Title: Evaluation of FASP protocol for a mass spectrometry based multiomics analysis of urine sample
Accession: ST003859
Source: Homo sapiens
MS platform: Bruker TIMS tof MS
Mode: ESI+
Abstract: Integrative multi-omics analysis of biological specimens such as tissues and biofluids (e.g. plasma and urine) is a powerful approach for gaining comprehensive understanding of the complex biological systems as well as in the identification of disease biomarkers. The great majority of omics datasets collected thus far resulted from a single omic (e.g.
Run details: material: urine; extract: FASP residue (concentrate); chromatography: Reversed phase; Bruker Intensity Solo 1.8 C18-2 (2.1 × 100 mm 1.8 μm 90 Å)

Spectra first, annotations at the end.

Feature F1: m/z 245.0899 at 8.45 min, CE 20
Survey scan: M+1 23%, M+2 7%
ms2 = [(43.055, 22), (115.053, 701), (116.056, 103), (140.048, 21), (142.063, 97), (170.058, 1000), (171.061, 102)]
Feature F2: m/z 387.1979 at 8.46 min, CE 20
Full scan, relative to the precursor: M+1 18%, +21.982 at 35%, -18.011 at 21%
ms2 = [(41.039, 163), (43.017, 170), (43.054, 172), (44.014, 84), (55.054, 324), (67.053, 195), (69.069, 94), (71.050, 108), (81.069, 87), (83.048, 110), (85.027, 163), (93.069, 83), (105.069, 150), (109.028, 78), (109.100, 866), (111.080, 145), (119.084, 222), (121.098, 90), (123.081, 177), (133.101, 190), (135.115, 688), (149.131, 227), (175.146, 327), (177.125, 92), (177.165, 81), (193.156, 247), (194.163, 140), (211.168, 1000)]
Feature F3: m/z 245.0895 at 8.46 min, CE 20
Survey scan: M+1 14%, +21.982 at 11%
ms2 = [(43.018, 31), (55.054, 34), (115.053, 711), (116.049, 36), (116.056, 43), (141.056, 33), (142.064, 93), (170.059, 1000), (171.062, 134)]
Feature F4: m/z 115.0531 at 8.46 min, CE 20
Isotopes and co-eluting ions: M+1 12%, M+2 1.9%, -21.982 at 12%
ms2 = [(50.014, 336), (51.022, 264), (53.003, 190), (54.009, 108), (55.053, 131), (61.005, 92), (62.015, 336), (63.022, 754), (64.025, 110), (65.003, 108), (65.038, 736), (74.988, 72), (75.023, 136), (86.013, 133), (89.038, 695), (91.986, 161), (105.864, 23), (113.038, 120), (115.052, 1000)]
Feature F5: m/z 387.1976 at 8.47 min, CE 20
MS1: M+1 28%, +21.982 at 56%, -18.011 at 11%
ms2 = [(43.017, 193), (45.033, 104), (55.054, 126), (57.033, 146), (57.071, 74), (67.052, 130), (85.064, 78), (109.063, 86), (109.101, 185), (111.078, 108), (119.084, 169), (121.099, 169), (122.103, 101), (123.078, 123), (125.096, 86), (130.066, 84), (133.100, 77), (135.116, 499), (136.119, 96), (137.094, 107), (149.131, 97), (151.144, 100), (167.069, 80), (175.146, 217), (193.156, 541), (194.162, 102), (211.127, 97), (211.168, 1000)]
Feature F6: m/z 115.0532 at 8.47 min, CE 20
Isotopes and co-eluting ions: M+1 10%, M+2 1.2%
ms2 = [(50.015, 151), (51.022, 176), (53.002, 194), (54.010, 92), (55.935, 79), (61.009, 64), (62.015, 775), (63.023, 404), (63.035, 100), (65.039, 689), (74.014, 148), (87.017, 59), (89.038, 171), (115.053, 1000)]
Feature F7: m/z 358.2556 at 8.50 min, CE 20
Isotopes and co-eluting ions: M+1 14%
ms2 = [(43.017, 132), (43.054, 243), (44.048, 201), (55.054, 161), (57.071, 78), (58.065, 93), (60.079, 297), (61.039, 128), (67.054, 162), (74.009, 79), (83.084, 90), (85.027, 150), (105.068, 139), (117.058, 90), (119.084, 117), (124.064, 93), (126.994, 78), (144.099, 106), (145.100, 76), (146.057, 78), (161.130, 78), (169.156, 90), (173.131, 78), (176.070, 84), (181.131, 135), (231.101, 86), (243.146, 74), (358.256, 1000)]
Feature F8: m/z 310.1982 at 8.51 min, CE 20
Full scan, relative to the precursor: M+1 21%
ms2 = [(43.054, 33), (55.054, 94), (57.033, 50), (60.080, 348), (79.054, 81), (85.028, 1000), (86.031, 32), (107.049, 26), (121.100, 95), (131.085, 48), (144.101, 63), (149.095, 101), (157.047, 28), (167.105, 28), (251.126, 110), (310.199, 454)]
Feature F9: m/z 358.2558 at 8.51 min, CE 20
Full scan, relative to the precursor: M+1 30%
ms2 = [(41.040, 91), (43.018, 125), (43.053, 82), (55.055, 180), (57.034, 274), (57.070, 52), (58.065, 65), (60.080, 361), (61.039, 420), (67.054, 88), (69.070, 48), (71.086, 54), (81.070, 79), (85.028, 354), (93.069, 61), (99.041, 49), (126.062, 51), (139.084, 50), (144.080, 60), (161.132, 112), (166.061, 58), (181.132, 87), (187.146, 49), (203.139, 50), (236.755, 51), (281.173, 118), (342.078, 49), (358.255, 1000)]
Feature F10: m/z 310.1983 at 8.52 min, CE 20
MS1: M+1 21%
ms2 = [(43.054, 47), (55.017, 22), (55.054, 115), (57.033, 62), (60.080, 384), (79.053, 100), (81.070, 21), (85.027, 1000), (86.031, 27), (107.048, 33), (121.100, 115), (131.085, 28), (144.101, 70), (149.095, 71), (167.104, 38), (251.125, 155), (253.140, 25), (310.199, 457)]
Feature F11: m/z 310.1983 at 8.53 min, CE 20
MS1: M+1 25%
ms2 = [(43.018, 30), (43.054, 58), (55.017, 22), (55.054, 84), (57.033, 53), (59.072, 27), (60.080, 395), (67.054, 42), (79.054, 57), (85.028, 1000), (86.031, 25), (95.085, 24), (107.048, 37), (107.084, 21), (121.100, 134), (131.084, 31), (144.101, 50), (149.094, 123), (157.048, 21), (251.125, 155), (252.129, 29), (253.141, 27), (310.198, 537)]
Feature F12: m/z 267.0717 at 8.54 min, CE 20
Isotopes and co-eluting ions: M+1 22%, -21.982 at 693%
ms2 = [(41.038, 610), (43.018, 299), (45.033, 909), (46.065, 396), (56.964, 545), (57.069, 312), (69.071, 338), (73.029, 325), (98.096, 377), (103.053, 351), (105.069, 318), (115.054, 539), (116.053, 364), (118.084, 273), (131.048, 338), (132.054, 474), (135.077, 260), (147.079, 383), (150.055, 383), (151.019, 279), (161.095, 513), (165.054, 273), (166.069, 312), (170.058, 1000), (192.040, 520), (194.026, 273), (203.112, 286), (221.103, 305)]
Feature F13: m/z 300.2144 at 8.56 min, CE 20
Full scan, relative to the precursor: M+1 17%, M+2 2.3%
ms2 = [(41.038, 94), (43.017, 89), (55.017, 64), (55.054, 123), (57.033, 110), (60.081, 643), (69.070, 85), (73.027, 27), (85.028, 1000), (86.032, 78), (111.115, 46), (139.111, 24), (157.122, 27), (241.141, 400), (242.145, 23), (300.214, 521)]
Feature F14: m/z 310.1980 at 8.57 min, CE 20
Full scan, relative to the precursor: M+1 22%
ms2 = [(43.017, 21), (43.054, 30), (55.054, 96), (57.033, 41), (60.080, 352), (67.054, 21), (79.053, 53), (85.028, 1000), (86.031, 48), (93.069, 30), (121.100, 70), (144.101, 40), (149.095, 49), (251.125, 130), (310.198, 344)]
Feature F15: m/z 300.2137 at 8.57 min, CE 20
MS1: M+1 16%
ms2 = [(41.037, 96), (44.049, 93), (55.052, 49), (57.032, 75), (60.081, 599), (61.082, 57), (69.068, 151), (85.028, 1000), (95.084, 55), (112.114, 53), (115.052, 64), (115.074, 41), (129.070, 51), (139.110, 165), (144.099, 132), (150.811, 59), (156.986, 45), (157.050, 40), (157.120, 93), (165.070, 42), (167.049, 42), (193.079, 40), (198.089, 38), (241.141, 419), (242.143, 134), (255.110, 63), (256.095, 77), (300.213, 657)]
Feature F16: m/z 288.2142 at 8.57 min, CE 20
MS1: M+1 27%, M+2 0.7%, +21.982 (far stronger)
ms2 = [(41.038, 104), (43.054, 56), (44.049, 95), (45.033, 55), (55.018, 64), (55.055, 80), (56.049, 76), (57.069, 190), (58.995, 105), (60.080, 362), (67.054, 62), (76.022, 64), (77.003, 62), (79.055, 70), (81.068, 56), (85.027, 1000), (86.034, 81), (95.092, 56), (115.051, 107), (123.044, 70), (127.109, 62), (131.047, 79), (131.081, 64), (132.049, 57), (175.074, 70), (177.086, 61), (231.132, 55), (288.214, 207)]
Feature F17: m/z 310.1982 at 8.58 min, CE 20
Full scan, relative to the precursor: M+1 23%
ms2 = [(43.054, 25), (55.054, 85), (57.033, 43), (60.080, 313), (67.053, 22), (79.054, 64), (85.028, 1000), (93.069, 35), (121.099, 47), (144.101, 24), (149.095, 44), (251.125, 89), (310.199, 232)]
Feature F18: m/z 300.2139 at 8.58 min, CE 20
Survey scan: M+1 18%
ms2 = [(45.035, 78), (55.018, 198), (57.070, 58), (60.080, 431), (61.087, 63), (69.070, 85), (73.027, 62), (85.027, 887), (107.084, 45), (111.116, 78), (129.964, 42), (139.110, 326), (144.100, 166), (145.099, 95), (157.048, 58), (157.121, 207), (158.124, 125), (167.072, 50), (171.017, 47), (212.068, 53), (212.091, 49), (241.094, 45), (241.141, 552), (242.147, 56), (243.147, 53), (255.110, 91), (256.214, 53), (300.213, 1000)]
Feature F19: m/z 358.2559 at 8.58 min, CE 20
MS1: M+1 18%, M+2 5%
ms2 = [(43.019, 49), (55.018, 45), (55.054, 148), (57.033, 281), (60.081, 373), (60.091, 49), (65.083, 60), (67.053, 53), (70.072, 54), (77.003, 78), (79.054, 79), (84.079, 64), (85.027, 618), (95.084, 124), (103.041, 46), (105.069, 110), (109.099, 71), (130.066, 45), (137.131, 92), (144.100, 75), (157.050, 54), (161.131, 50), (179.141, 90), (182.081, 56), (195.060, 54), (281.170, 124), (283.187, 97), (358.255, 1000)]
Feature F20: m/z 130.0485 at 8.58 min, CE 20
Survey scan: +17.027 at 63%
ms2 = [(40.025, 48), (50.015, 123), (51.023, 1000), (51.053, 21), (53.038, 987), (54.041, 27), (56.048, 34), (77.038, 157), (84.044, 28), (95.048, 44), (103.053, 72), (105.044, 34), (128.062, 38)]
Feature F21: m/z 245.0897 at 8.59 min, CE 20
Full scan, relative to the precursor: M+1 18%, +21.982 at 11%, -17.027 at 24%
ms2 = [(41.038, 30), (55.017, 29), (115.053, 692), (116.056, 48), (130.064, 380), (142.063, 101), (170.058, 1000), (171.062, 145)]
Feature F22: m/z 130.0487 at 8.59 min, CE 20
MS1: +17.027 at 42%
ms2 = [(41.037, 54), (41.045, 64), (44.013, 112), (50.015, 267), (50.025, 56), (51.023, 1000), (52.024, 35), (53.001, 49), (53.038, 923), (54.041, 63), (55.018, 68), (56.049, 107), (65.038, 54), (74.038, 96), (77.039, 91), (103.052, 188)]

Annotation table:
F1 (245.0899): Fragment formulas: 170.058 C11H8NO+, 142.063 C10H8N+, 115.053 C9H7+. Ion C13H13N2O3+, likely [M+H]+ of C13H12N2O3; structure open. Likely class: Carboxylic acids and derivatives. Confidence 0.99.
Chance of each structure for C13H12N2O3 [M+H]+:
  Indolyl-3-acryloylglycine, O=C(O)CNC(=O)C=Cc1c[nH]c2ccccc12 30%
  2-[3-(1H-indol-2-yl)prop-2-enoylamino]acetic acid, O=C(O)CNC(=O)C=Cc1cc2ccccc2[nH]1 18%
  other 52%
F2 (387.1979): Ion C19H31O8+, likely [M+H]+ of C19H30O8; structure open.
F3 (245.0895): Fragment formulas: 170.059 C11H8NO+, 115.053 C9H7+. Ion C13H13N2O3+, likely [M+H]+ of C13H12N2O3; structure open. Confidence 0.99.
Chance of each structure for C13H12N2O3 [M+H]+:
  Indolyl-3-acryloylglycine, O=C(O)CNC(=O)C=Cc1c[nH]c2ccccc12 30%
  2-[3-(1H-indol-2-yl)prop-2-enoylamino]acetic acid, O=C(O)CNC(=O)C=Cc1cc2ccccc2[nH]1 18%
  other 52%
F4 (115.0531): Peaks explained: 89.038 C7H5+, 65.038 C5H5+, 63.022 C5H3+. The ion is C9H7+. Confidence 0.97.
F5 (387.1976): The ion is C19H31O8+.
F6 (115.0532): The ion is C9H7+.
F7 (358.2556): acylcarnitine; CAR 12:1;O; C19H35NO5; [M+H]+.
F8 (310.1982): Fragments: 251.126 C14H19O4+, 149.095 C10H13O+, 121.100 C9H13+, 85.028 C4H5O2+, 60.080 C3H10N+, 55.054 C4H7+. acylcarnitine; CAR 10:3; C17H27NO4; [M+H]+.
F9 (358.2558): CAR 12:1;O, C19H35NO5, [M+H]+; acylcarnitine by its class-specific fragments.
F10 (310.1983): acylcarnitine; CAR 10:3; C17H27NO4; [M+H]+.
F11 (310.1983): acylcarnitine; CAR 10:3; C17H27NO4; [M+H]+.
F12 (267.0717): Ion C13H12N2NaO3+, likely [M+Na]+ of C13H12N2O3; structure open. This ion alone may not settle the call.
F13 (300.2144): CAR 9:1, C16H29NO4, [M+H]+; acylcarnitine by its class-specific fragments.
F14 (310.1980): Fragment formulas: 85.028 C4H5O2+, 60.080 C3H10N+. acylcarnitine; CAR 10:3; C17H27NO4; [M+H]+.
F15 (300.2137): Level 3: CAR 9:1 | C16H29NO4 | [M+H]+.
F16 (288.2142): The ion is C15H30NO4+.
F17 (310.1982): Fragments are those of a acylcarnitine. Mass fits CAR 10:3, C17H27NO4, as [M+H]+.
F18 (300.2139): Lipid: CAR 9:1 (C16H29NO4, [M+H]+).
F19 (358.2559): CAR 12:1;O, C19H35NO5, [M+H]+; acylcarnitine by its class-specific fragments.
F20 (130.0485): The ion is C5H8NO3+. Likely class: Carboxylic acids and derivatives. Possibly formed in the source.
F21 (245.0897): Ion C13H13N2O3+, likely [M+H]+ of C13H12N2O3; structure open.
Chance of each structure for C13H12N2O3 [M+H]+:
  Indolyl-3-acryloylglycine, O=C(O)CNC(=O)C=Cc1c[nH]c2ccccc12 30%
  2-[3-(1H-indol-2-yl)prop-2-enoylamino]acetic acid, O=C(O)CNC(=O)C=Cc1cc2ccccc2[nH]1 18%
  other 52%
F22 (130.0487): The ion is C5H8NO3+. Possibly formed in the source.
